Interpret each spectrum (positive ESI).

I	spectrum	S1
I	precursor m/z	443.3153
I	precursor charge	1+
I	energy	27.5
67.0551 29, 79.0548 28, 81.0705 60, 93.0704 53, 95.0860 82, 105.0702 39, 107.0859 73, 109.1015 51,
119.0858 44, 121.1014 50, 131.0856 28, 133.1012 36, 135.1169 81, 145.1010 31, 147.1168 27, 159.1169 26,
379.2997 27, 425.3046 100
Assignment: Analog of 9-acetyl-17-hydroxy-10,14-dimethyl-20-oxahexacyclo[11.9.0.0<2,10>.0<4,9>.0<14, 19>.0<19,21>]docosane (CC(=O)C12CCCCC1CC1C3CC4OC45CC(O)CCC5(C)C3CCC12C); mass difference +56.0262, +C3H4O. So [M+H]+ of C28H42O4. Treat the relationship as a lead only.
Peak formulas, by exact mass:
  m/z 425.3046 C28H41O3+ (loss of H2O)
  m/z 159.1169 C12H15+
  m/z 147.1168 C11H15+
  m/z 145.1010 C11H13+
  m/z 135.1169 C10H15+
  m/z 133.1012 C10H13+
  m/z 131.0856 C10H11+
  m/z 121.1014 C9H13+
  m/z 119.0858 C9H11+
  m/z 109.1015 C8H13+
  m/z 107.0859 C8H11+
  m/z 105.0702 C8H9+
  m/z 95.0860 C7H11+
  m/z 93.0704 C7H9+
  m/z 81.0705 C6H9+
  m/z 79.0548 C6H7+
  m/z 67.0551 C5H7+

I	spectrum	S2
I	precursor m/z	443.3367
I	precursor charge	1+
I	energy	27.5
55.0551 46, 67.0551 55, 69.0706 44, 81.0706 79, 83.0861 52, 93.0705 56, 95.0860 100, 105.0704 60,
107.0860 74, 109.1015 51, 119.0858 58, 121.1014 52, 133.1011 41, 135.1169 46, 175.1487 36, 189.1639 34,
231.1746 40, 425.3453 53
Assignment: Formula C25H46O6 ([M+H]+), rings plus double bonds: 3. No structure assigned.
Peak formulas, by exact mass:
  m/z 231.1746 C16H23O+
  m/z 189.1639 C14H21+
  m/z 175.1487 C13H19+
  m/z 135.1169 C10H15+
  m/z 133.1011 C10H13+
  m/z 121.1014 C9H13+
  m/z 119.0858 C9H11+
  m/z 109.1015 C8H13+
  m/z 107.0860 C8H11+
  m/z 105.0704 C8H9+
  m/z 95.0860 C7H11+
  m/z 93.0705 C7H9+
  m/z 83.0861 C6H11+
  m/z 81.0706 C6H9+
  m/z 69.0706 C5H9+
  m/z 67.0551 C5H7+
  m/z 55.0551 C4H7+

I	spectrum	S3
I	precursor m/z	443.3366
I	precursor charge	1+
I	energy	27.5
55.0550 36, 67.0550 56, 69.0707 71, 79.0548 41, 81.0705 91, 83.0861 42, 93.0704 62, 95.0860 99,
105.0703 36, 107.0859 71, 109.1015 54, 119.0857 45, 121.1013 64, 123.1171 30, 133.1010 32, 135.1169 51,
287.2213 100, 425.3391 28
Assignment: Ion C25H47O6+; neutral C25H46O6, RDBE 3; structure open.
Peak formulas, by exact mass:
  m/z 287.2213 C16H31O4+
  m/z 135.1169 C10H15+
  m/z 133.1010 C10H13+
  m/z 123.1171 C9H15+
  m/z 121.1013 C9H13+
  m/z 119.0857 C9H11+
  m/z 109.1015 C8H13+
  m/z 107.0859 C8H11+
  m/z 105.0703 C8H9+
  m/z 95.0860 C7H11+
  m/z 93.0704 C7H9+
  m/z 83.0861 C6H11+
  m/z 81.0705 C6H9+
  m/z 79.0548 C6H7+
  m/z 69.0707 C5H9+
  m/z 67.0550 C5H7+
  m/z 55.0550 C4H7+

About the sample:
Organism listed for the study: Callistemon rigidus
Acquired on: Q Exactive
Study: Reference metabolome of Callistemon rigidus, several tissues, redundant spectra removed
